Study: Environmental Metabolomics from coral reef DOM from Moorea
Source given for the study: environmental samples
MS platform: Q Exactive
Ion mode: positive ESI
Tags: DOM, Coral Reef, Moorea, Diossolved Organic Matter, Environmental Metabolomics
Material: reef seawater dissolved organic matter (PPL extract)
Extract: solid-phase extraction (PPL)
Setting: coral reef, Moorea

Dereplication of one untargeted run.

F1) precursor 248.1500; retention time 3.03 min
(83.0493, 4) (C5H7O+); (88.0758, 100) (C4H10NO+); (97.0649, 4) (C6H9O+); (106.0864, 79) (C4H12NO2+); (111.0442, 23) (C6H7O2+); (115.0755, 16) (C6H11O2+); (127.0754, 4) (C7H11O2+); (129.0547, 5) (C6H9O3+); (143.0705, 6) (C7H11O3+); (155.0704, 8) (C8H11O3+); (156.0658, 7); (185.1172, 6) (C10H17O3+); (187.0968, 16) (C9H15O4+); (198.1127, 7) (C10H16NO3+); (216.0330, 5); (216.1234, 33) (C10H18NO4+); (230.1365, 6)
Assignment: Ion C11H22NO5+, likely [M+H]+ of C11H21NO5; structure open.
Possible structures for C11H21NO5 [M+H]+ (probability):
- 0.08 7-[bis(2-hydroxyethyl)amino]-7-oxoheptanoic acid, O=C(O)CCCCCC(=O)N(CCO)CCO
- 0.06 O=C(O)CCCCCC(=O)OCCNCCO (in silico)
- 0.86 other

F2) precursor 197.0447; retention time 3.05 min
(95.0492, 18) (C6H7O+); (107.0856, 4); (109.0285, 9) (C6H5O2+); (123.0442, 19) (C7H7O2+); (133.1013, 5); (137.0237, 6) (C7H5O3+); (137.0601, 6); (141.0548, 13) (C7H9O3+); (149.0237, 5) (C8H5O3+); (151.0392, 53) (C8H7O3+); (151.0753, 4); (165.0185, 16) (C8H5O4+); (169.0498, 27) (C8H9O4+); (179.0341, 98) (C9H7O4+); (179.1063, 11); (182.0212, 5); (197.0447, 100) (C9H9O5+ precursor)
Assignment: Ion C9H9O5+, likely [M+H]+ of C9H8O5; structure open.

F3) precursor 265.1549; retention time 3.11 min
(205.0488, 3); (219.1502, 20) (C13H19N2O+); (233.0925, 6); (247.1131, 4); (247.1446, 72) (C14H19N2O2+); (265.1548, 100) (C14H21N2O3+ precursor)
Assignment: Ion C14H21N2O3+, likely [M+H]+ of C14H20N2O3; structure open.

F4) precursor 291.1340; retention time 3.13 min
(118.0653, 5) (C8H8N+); (144.0811, 7) (C10H10N+); (146.0603, 52) (C9H8NO+); (160.0610, 11) (C6H10NO4+); (188.0709, 100) (C11H10NO2+); (231.0788, 14); (231.1133, 59) (C13H15N2O2+); (245.0921, 15) (C13H13N2O3+); (245.1284, 10) (C14H17N2O2+); (259.1080, 41) (C14H15N2O3+); (273.1231, 16) (C15H17N2O3+); (291.1342, 83) (C15H19N2O4+ precursor)
Assignment: Ion formula C15H19N2O4+; adduct and structure open.

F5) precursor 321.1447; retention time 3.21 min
(197.1337, 4); (215.1183, 6) (C13H15N2O+); (225.1278, 5); (227.1193, 10); (229.1230, 4) (C15H17O2+); (242.1051, 4); (243.1129, 28) (C14H15N2O2+); (243.1381, 6); (245.1288, 22) (C14H17N2O2+); (259.1453, 5) (C15H19N2O2+); (261.1242, 17) (C14H17N2O3+); (271.1078, 17) (C15H15N2O3+); (275.1366, 5); (277.1543, 5) (C15H21N2O3+); (289.1182, 100) (C15H17N2O4+); (303.0132, 4); (303.0503, 4); (303.0956, 9); (303.1328, 20); (303.1646, 4); (321.1446, 97) (C16H21N2O5+ precursor)
Assignment: Ion C16H21N2O5+, likely [M+H]+ of C16H20N2O5; structure open.

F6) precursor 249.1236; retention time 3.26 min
(79.0546, 4) (C6H7+); (100.0394, 12) (C4H6NO2+); (107.0493, 8) (C7H7O+); (118.0500, 12) (C4H8NO3+); (129.0183, 5); (130.0654, 21) (C9H8N+); (132.0810, 16) (C9H10N+); (135.0442, 9) (C8H7O2+); (144.0811, 5) (C10H10N+); (161.0962, 3) (C11H13O+); (177.1027, 3) (C10H13N2O+); (185.1081, 9) (C12H13N2+); (189.0542, 3) (C11H9O3+); (203.1184, 5) (C12H15N2O+); (204.1020, 9) (C12H14NO2+); (213.1027, 3) (C13H13N2O+); (214.0866, 10) (C13H12NO2+); (217.0992, 4); (231.0292, 6); (231.1135, 46) (C13H15N2O2+); (232.0973, 11) (C13H14NO3+); (249.1240, 100) (C13H17N2O3+ precursor)
Assignment: Ion C13H17N2O3+, likely [M+H]+ of C13H16N2O3; structure open.
Possible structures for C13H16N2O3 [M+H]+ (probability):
- 0.06 CC(NCCc1c[nH]c2ccc(O)cc12)C(=O)O
- 0.04 2-amino-4-hydroxy-5-(1H-indol-3-yl)pentanoic acid, NC(CC(O)Cc1c[nH]c2ccccc12)C(=O)O
- 0.90 other

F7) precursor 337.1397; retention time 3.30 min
(111.0443, 4) (C6H7O2+); (136.0759, 4) (C8H10NO+); (157.1014, 4) (C12H13+); (182.0818, 4) (C9H12NO3+); (203.1076, 4) (C13H15O2+); (259.0244, 5); (259.1065, 6); (273.1165, 5); (277.0360, 5); (277.0713, 4) (C14H13O6+); (277.1183, 9) (C14H17N2O4+); (287.1027, 75) (C15H15N2O4+); (291.1331, 6); (301.1151, 5); (305.0298, 5); (305.1134, 60) (C15H17N2O5+); (305.1488, 4); (319.0449, 9); (319.1276, 21); (319.1653, 10); (320.1140, 5) (C16H18NO6+); (337.1395, 100) (C16H21N2O6+ precursor)
Assignment: Ion formula C16H21N2O6+; adduct and structure open.

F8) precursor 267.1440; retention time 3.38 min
(75.0444, 6) (C3H7O2+); (87.0442, 4) (C4H7O2+); (89.0598, 20) (C4H9O2+); (115.0755, 8) (C6H11O2+); (117.0548, 100) (C5H9O3+); (133.0861, 21) (C6H13O3+); (179.0694, 4); (193.0496, 5); (203.1551, 8); (207.0294, 10); (207.0640, 9); (221.0450, 11); (231.1497, 38); (235.0245, 5); (235.0610, 4); (235.1102, 5); (249.0395, 26); (249.1246, 7); (249.1597, 26)
Assignment: Ion C11H23O7+, likely [M+H]+ of C11H22O7; structure open.

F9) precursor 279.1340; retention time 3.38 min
(147.0918, 100) (C9H11N2+); (177.0185, 7) (C9H5O4+); (219.0292, 9); (230.0814, 40) (C13H12NO3+); (247.0242, 7); (247.1081, 5) (C13H15N2O3+); (248.0919, 60) (C13H14NO4+); (279.1340, 27) (C14H19N2O4+ precursor)
Assignment: Ion formula C14H19N2O4+; adduct and structure open.

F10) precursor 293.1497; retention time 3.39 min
(101.0599, 25) (C5H9O2+); (138.0915, 6) (C8H12NO+); (150.0914, 4) (C9H12NO+); (188.1087, 5); (189.1029, 6) (C11H13N2O+); (190.1097, 6); (198.0762, 4) (C9H12NO4+); (203.1182, 62) (C12H15N2O+); (205.1345, 7) (C12H17N2O+); (214.0869, 5) (C13H12NO2+); (229.1349, 5); (231.1139, 5) (C13H15N2O2+); (232.0972, 20) (C13H14NO3+); (233.1302, 4); (247.1441, 6) (C14H19N2O2+); (249.1237, 51) (C13H17N2O3+); (258.1128, 4) (C15H16NO3+); (261.1234, 36) (C14H17N2O3+); (275.0184, 4); (275.1391, 56) (C15H19N2O3+); (276.1227, 6) (C15H18NO4+); (293.1498, 100) (C15H21N2O4+ precursor)
Assignment: Ion formula C15H21N2O4+; adduct and structure open.

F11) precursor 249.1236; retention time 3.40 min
(175.0872, 3) (C10H11N2O+); (188.1074, 14) (C12H14NO+); (189.1025, 19) (C11H13N2O+); (190.1102, 16) (C11H14N2O+•); (203.1180, 66) (C12H15N2O+); (205.1338, 8) (C12H17N2O+); (214.0865, 6) (C13H12NO2+); (231.0290, 3); (231.1133, 19) (C13H15N2O2+); (249.1237, 100) (C13H17N2O3+ precursor)
Assignment: Ion formula C13H17N2O3+; adduct and structure open.

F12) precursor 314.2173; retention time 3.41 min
(87.0442, 6) (C4H7O2+); (89.0599, 100) (C4H9O2+); (103.0754, 5) (C5H11O2+); (133.0861, 84) (C6H13O3+); (147.1018, 5) (C7H15O3+); (177.1125, 10); (193.1200, 5); (195.1230, 6) (C8H19O5+); (221.1385, 4) (C10H21O5+); (239.1494, 5) (C10H23O6+); (297.1907, 30) (C13H29O7+)
Assignment: Ion C13H32NO7+, likely [M+NH4]+ of C13H28O7; structure open.

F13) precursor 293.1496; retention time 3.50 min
(85.0286, 3) (C4H5O2+); (101.0598, 3) (C5H9O2+); (121.0650, 3) (C8H9O+); (150.0914, 3) (C9H12NO+); (188.0943, 5); (189.1032, 3) (C11H13N2O+); (201.1023, 3) (C12H13N2O+); (229.1009, 2); (229.1336, 4) (C14H17N2O+); (233.0447, 2); (233.1313, 3); (243.1129, 3) (C14H15N2O2+); (247.1449, 9) (C14H19N2O2+); (257.1292, 6) (C15H17N2O2+); (261.0783, 5); (261.1234, 50) (C14H17N2O3+); (265.1548, 3) (C14H21N2O3+); (275.0223, 2); (275.1039, 3); (275.1390, 41) (C15H19N2O3+); (293.1496, 100) (C15H21N2O4+ precursor)
Assignment: Ion formula C15H21N2O4+; adduct and structure open.

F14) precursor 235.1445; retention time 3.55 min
(175.1240, 4) (C11H15N2+); (203.1181, 100) (C12H15N2O+); (217.1342, 32) (C13H17N2O+); (235.1448, 57) (C13H19N2O2+ precursor)
Assignment: Ion C13H19N2O2+, likely [M+H]+ of C13H18N2O2; structure open.

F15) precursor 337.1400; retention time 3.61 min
(101.0599, 28) (C5H9O2+); (122.0600, 5) (C7H8NO+); (129.0183, 10) (C5H5O4+); (216.1026, 5) (C13H14NO2+); (217.1005, 7); (241.0975, 10) (C14H13N2O2+); (245.0923, 11) (C13H13N2O3+); (259.1092, 13); (273.1215, 5); (277.1180, 12) (C14H17N2O4+); (287.1026, 16) (C15H15N2O4+); (287.1375, 5); (288.0863, 8) (C15H14NO5+); (291.1328, 6); (301.1171, 18); (305.1135, 88) (C15H17N2O5+); (305.1493, 7); (306.0971, 14) (C15H16NO6+); (319.1292, 79) (C16H19N2O5+); (319.1648, 10); (320.1135, 5) (C16H18NO6+); (337.1396, 100) (C16H21N2O6+ precursor)
Assignment: Ion formula probably C16H21N2O6+.

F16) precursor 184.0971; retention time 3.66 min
(110.0601, 59) (C6H8NO+); (124.0758, 28) (C7H10NO+); (152.0708, 100) (C8H10NO2+); (184.0970, 5) (C9H14NO3+ precursor)
Assignment: Ion C9H14NO3+, likely [M+H]+ of C9H13NO3; structure open.

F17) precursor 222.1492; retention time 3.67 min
(79.0544, 2) (C6H7+); (80.0497, 2) (C5H6N+); (99.0441, 5) (C5H7O2+); (105.0700, 2) (C8H9+); (106.0652, 5) (C7H8N+); (107.0857, 2) (C8H11+); (108.0809, 13) (C7H10N+); (110.0966, 2) (C7H12N+); (122.0965, 7) (C8H12N+); (124.1123, 2) (C8H14N+); (133.0650, 2) (C9H9O+); (137.0963, 2) (C9H13O+); (150.0916, 28) (C9H12NO+); (176.1435, 2) (C12H18N+); (177.1271, 2) (C12H17O+); (179.1068, 6) (C11H15O2+); (190.0864, 7); (194.1541, 6) (C12H20NO+); (204.1022, 3); (204.1386, 10) (C13H18NO+); (205.1225, 3) (C13H17O2+); (222.1492, 100) (C13H20NO2+ precursor)
Assignment: Ion formula C13H20NO2+; adduct and structure open.

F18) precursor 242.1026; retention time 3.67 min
(108.0445, 22) (C6H6NO+); (122.0601, 11) (C7H8NO+); (136.0758, 21) (C8H10NO+); (140.0705, 5) (C7H10NO2+); (150.0551, 24) (C8H8NO2+); (154.0865, 7) (C8H12NO2+); (164.0706, 22) (C9H10NO2+); (168.0656, 36) (C8H10NO3+); (182.0813, 100) (C9H12NO3+); (192.0655, 11) (C10H10NO3+); (196.0969, 22) (C10H14NO3+); (210.0762, 31) (C10H12NO4+); (210.1098, 5); (224.0919, 17) (C11H14NO4+); (242.1002, 41) (C11H16NO5+ precursor)
Assignment: Ion C11H16NO5+, likely [M+H]+ of C11H15NO5; structure open.

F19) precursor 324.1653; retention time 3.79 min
(81.0338, 7) (C5H5O+); (95.0492, 12) (C6H7O+); (103.0391, 5) (C4H7O3+); (115.0391, 5) (C5H7O3+); (123.0442, 22) (C7H7O2+); (141.0548, 8) (C7H9O3+); (151.0392, 12) (C8H7O3+); (155.0705, 100) (C8H11O3+); (169.0497, 8) (C8H9O4+); (183.0655, 25); (197.0811, 13) (C10H13O4+); (197.9672, 5); (199.9652, 4); (215.0918, 64) (C10H15O5+); (225.0761, 18) (C11H13O5+); (243.0862, 10) (C11H15O6+); (257.1022, 98) (C12H17O6+); (278.8839, 26); (292.1196, 4); (306.1338, 7)
Assignment: Ion C13H26NO8+, likely [M+NH4]+ of C13H22O8; structure open.

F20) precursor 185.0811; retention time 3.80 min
(83.0493, 5) (C5H7O+); (97.0649, 24) (C6H9O+); (111.0441, 7) (C6H7O2+); (121.0285, 7) (C7H5O2+); (125.0598, 100) (C7H9O2+); (153.0548, 11) (C8H9O3+); (171.0653, 40) (C8H11O4+); (185.0810, 65) (C9H13O4+ precursor)
Assignment: Ion formula C9H13O4+; adduct and structure open.

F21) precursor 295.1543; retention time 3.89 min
(83.0493, 8) (C5H7O+); (87.0442, 5) (C4H7O2+); (95.0492, 5) (C6H7O+); (97.0285, 7) (C5H5O2+); (115.0391, 31) (C5H7O3+); (121.0649, 6) (C8H9O+); (121.1013, 7) (C9H13+); (125.0599, 26) (C7H9O2+); (137.0598, 7) (C8H9O2+); (145.1013, 8); (147.0807, 4) (C10H11O+); (151.0755, 10) (C9H11O2+); (163.1120, 100) (C11H15O+); (175.0754, 9) (C11H11O2+); (179.0704, 17) (C10H11O3+); (181.1225, 30) (C11H17O2+); (193.0861, 12) (C11H13O3+); (221.0810, 34) (C12H13O4+); (263.1112, 26); (263.1386, 4); (277.0346, 6); (277.1462, 6)
Assignment: Ion C16H23O5+, likely [M+H]+ of C16H22O5; structure open.

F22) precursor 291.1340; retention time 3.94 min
(121.0650, 5) (C8H9O+); (124.0759, 34) (C7H10NO+); (136.0760, 4) (C8H10NO+); (163.0757, 5) (C10H11O2+); (164.0834, 4); (200.1084, 6); (215.1185, 38) (C13H15N2O+); (217.1006, 5); (223.0968, 5) (C12H15O4+); (228.1016, 7) (C14H14NO2+); (230.1207, 5); (231.0293, 5); (241.0970, 6) (C14H13N2O2+); (245.0459, 4); (245.1290, 88) (C14H17N2O2+); (246.1128, 11) (C14H16NO3+); (247.1447, 6) (C14H19N2O2+); (259.1082, 29) (C14H15N2O3+); (273.1240, 38) (C15H17N2O3+); (273.1576, 6); (274.1074, 16) (C15H16NO4+); (291.1340, 100) (C15H19N2O4+ precursor)
Assignment: Ion formula C15H19N2O4+; adduct and structure open.

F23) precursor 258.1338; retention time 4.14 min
(81.0701, 15) (C6H9+); (107.0492, 12) (C7H7O+); (115.0391, 8) (C5H7O3+); (125.0599, 12) (C7H9O2+); (131.0856, 10); (135.0806, 7) (C9H11O+); (149.0963, 16) (C10H13O+); (159.0807, 14) (C11H11O+); (161.0963, 18) (C11H13O+); (177.0912, 100) (C11H13O2+); (187.0755, 8) (C12H11O2+); (190.1188, 15); (195.1017, 40) (C11H15O3+); (198.0763, 11) (C9H12NO4+); (205.0862, 35) (C12H13O3+); (208.0967, 10) (C11H14NO3+); (223.0968, 36) (C12H15O4+); (226.0722, 13); (226.1075, 20) (C11H16NO4+); (226.1560, 13); (241.1072, 8) (C12H17O5+); (258.1322, 10) (C12H20NO5+ precursor)
Assignment: Ion formula C12H20NO5+; adduct and structure open.

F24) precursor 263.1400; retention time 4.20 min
(100.0395, 7) (C4H6NO2+); (107.0495, 4) (C7H7O+); (129.0183, 8); (130.0653, 10) (C9H8N+); (132.0657, 5) (C5H10NO3+); (132.0810, 4) (C9H10N+); (143.0340, 4); (143.0858, 4) (C11H11+); (176.1074, 5) (C11H14NO+); (185.0813, 4); (188.1077, 6) (C12H14NO+); (189.1039, 11); (190.1099, 10) (C11H14N2O+•); (203.0339, 8); (203.1184, 94) (C12H15N2O+); (214.0867, 6) (C13H12NO2+); (228.1026, 6) (C14H14NO2+); (231.1139, 13) (C13H15N2O2+); (245.0434, 7); (245.1277, 5); (263.1397, 100) (C14H19N2O3+ precursor)
Assignment: Ion C14H19N2O3+, likely [M+H]+ of C14H18N2O3; structure open.

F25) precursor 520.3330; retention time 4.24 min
(87.0442, 9) (C4H7O2+); (89.0598, 100) (C4H9O2+ (*CCOCCO)); (133.0860, 67) (C6H13O3+ (*CCOCCOCCO)); (177.1123, 18) (C8H17O4+ (*CCOCCOCCOCCO)); (503.3066, 10) (C22H47O12+)
Assignment: Neutral formula C22H46O12 ([M+NH4]+); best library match undecaethylene glycol, SMILES OCCOCCOCCOCCOCCOCCOCCOCCOCCOCCOCCO. No standard was run, so an isomer is possible. (Organic oxygen compounds > Organooxygen compounds)
